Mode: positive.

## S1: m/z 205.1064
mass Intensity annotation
187.096 28.15 C9H15O4+ (loss of H2O)
169.086 36.04 C9H13O3+ (loss of 2 H2O)
151.075 63.09 C9H11O2+ (loss of 3 H2O)
149.096 9.67
141.091 17.63 C8H13O2+ (loss of CH2O2 + H2O)
124.084 11.87
123.080 100.00
105.070 11.61 C8H9+
95.086 19.89 C7H11+
81.070 12.60 C6H9+
Which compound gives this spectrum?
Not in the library, but it fragments like Hydroxysebacic acid (O=C(O)CCCCCCC(O)CC(=O)O) offset by -14.0157 = -CH2. 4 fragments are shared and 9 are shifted. Formula C9H16O5, [M+H]+. The scaffold is a hypothesis. Retention time: 1.5 min.

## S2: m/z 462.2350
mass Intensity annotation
266.147 21.41
265.143 100.00 C15H21O4+
247.133 33.40 C15H19O3+
229.123 8.31 C15H17O2+
217.122 8.01 C14H17O2+
203.106 13.09 C13H15O2+
187.112 8.57 C13H15O+
175.075 11.97 C11H11O2+
165.091 7.12 C10H13O2+
135.080 8.02 C9H11O+
Annotation?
C21H36NO10+; most likely C21H32O10 as [M+NH4]+. No structure assigned. Likely class: Prenol lipids. Confidence 0.99. Retention time: 1.6 min.
Ranked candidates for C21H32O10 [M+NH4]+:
  dihydrophaseic acid 4-O-glucoside, CC(C=CC1(O)C2(C)COC1(C)CC(OC1OC(CO)C(O)C(O)C1O)C2)=CC(=O)O (0.28)
  CC1C2(OC3OC(CO)C(O)C(O)C3O)CC34CC(=O)OC3(CC(O)C4C)C1(C)CO2 (0.05)
  none of these (0.67)

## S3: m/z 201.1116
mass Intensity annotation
183.101 71.34 C10H15O3+ (loss of H2O)
165.091 43.63 C10H13O2+ (loss of 2 H2O)
165.054 40.01
155.106 33.72 C9H15O2+ (loss of CH2O2)
137.096 30.57 C9H13O+ (loss of CH2O2 + H2O)
137.060 35.57 C8H9O2+ (loss of C2H8O2)
127.075 25.78 C7H11O2+ (loss of C3H6O2)
109.065 30.57 C7H9O+ (loss of C3H8O3)
99.044 100.00 C5H7O2+
95.086 28.59 C7H11+
Identity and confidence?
The ion is C10H17O4+. Confidence 1.00. Retention time: 1.6 min.

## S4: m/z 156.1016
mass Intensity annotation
139.075 59.96 C8H11O2+ (loss of NH3)
128.107 34.38 C7H14NO+ (loss of CO)
125.003 60.25
111.081 100.00 C7H11O+ (loss of CH3NO)
110.097 26.20 C7H12N+ (loss of CH2O2)
106.992 27.61
97.065 27.64 C6H9O+ (loss of C2H5NO)
95.086 25.90 C7H11+ (loss of CH3NO2)
93.070 32.06 C7H9+ (loss of CH5NO2)
83.086 94.19 C6H11+ (loss of C2H3NO2)
Identity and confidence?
The ion is C8H14NO2+. Confidence 1.00. Retention time: 1.6 min.

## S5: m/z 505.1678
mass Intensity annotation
505.167 70.41 C23H30NaO11+ precursor
326.114 3.18
325.104 15.98 C17H18NaO5+
204.056 8.57
203.052 100.00 C6H12NaO6+
139.039 6.12
137.060 15.22 C8H9O2+
123.046 3.11
What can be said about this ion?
Tentative: Hovetrichoside A (C23H30O11, [M+Na]+), COc1cc(C(CO)C(OC2OC(CO)C(O)C(O)C2O)c2ccc(O)c(OC)c2)ccc1O, or a close isomer. Compound class: Stilbenes. Retention time: 1.7 min.

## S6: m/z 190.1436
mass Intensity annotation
190.144 27.34 C9H20NO3+ precursor
172.133 43.99 C9H18NO2+ (loss of H2O)
167.977 16.92
149.023 49.93
144.102 17.88 C7H14NO2+ (loss of C2H6O)
137.096 11.65 C9H13O+ (loss of 2 H2O + NH3)
130.123 100.00 C7H16NO+ (loss of C2H4O2)
112.112 64.36 C7H14N+ (loss of C2H6O3)
95.086 29.54 C7H11+ (loss of C2H9NO3)
88.040 22.96 C3H6NO2+
What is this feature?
C9H20NO3+; most likely C9H19NO3 as [M+H]+. No structure assigned. Likely class: Carboxylic acids and derivatives. Confidence 0.98. Retention time: 1.7 min.
Ranked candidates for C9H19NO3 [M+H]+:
  CCCCCC(O)C(N)CC(=O)O (in silico) (0.13)
  none of these (0.87)

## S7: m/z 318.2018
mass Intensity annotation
318.202 24.27 C14H28N3O5+ precursor
300.191 20.78 C14H26N3O4+ (loss of H2O)
261.131 26.03
200.103 100.00 C8H14N3O3+
182.092 14.16
159.076 20.67 C6H11N2O3+
139.039 12.07 C7H7O3+
116.071 55.37 C5H10NO2+
113.071 13.32 C5H9N2O+
85.040 27.64 C3H5N2O+
What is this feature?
Tentative composition C14H28N3O5+. Confidence 0.61. Retention time: 1.7 min.

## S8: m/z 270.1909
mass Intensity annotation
254.167 12.67
253.164 75.15 C11H25O6+ (loss of NH3)
185.081 5.57
177.112 10.05 C8H17O4+ (loss of C3H11NO2)
147.101 29.05 C7H15O3+ from *CCOCCOCCOC
133.086 43.75 C6H13O3+
104.079 5.51
103.076 100.00 C5H11O2+ from *CCOCCOC
99.044 6.41 C5H7O2+
89.060 67.48 C4H9O2+
Annotation?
[M+NH4]+ of C11H24O6: 2,5,8,11,14-Pentaoxahexadecan-16-ol, COCCOCCOCCOCCOCCO. Likely class: Organooxygen compounds. Confidence 0.93. Retention time: 1.8 min.
Ranked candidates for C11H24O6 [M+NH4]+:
  2,5,8,11,14-Pentaoxahexadecan-16-ol, COCCOCCOCCOCCOCCO (0.93)
  none of these (0.07)

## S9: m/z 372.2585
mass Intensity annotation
372.259 14.17 C16H38NO8+ precursor
328.205 17.99
327.201 87.84 C14H31O8+ (loss of C2H7N)
283.174 5.66 C12H27O7+ (loss of C4H11NO)
239.149 6.03 C10H23O6+
177.112 28.56 C8H17O4+
134.089 7.31
133.086 90.23 C6H13O3+
90.063 5.54
89.060 100.00 C4H9O2+
What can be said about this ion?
C16H38NO8+; most likely C16H34O8 as [M+NH4]+. No structure assigned. Likely class: Organooxygen compounds. Confidence 0.94. Retention time: 1.8 min.
Ranked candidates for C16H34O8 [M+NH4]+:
  CCOCCOCCOCCOCCOCCOCCOCCO (0.20)
  none of these (0.80)

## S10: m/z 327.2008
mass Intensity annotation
327.202 7.83 C14H31O8+ precursor
283.175 2.77
177.112 11.30 C8H17O4+
134.089 4.68
133.086 58.40 C6H13O3+
90.063 5.31
89.060 100.00 C4H9O2+
87.045 2.91
Annotation?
The ion is C14H31O8+. Likely class: Organooxygen compounds. Confidence 1.00. Retention time: 1.8 min.

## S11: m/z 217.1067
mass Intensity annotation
217.107 48.14 C10H17O5+ precursor
199.096 3.84
183.102 3.83
161.081 24.00 C7H13O4+ (loss of C3H4O)
144.073 8.70
143.070 100.00 C7H11O3+ (loss of C3H6O2)
125.060 14.16 C7H9O2+ (loss of C3H8O3)
115.076 8.76 C6H11O2+
97.065 18.43 C6H9O+
79.055 9.88 C6H7+
Best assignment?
Tentative composition C10H17O5+. Confidence 0.82. Retention time: 1.8 min.

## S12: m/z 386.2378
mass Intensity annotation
386.235 19.56 C16H36NO9+ precursor
342.184 17.54
341.180 77.05 C14H29O9+ (loss of C2H7N)
177.112 20.73 C8H17O4+
147.065 17.52 C6H11O4+
133.086 88.13 C6H13O3+
131.070 18.40 C6H11O3+
103.039 100.00 C4H7O3+
89.060 85.89 C4H9O2+
87.045 31.23 C4H7O2+
What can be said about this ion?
C16H36NO9+; most likely C16H32O9 as [M+NH4]+. No structure assigned. Confidence 0.97. Retention time: 1.9 min.
Ranked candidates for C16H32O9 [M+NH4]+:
  CCOC(=O)COCCOCCOCCOCCOCCOCCO (0.14)
  none of these (0.86)

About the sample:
Listed for the study as a whole: Homo sapiens, environmental samples
Mass spectrometer: Orbitrap (Q-Exactive)
Preparation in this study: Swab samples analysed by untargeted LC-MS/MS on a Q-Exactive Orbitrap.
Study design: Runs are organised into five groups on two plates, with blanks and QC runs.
Run details: material: swab
Repository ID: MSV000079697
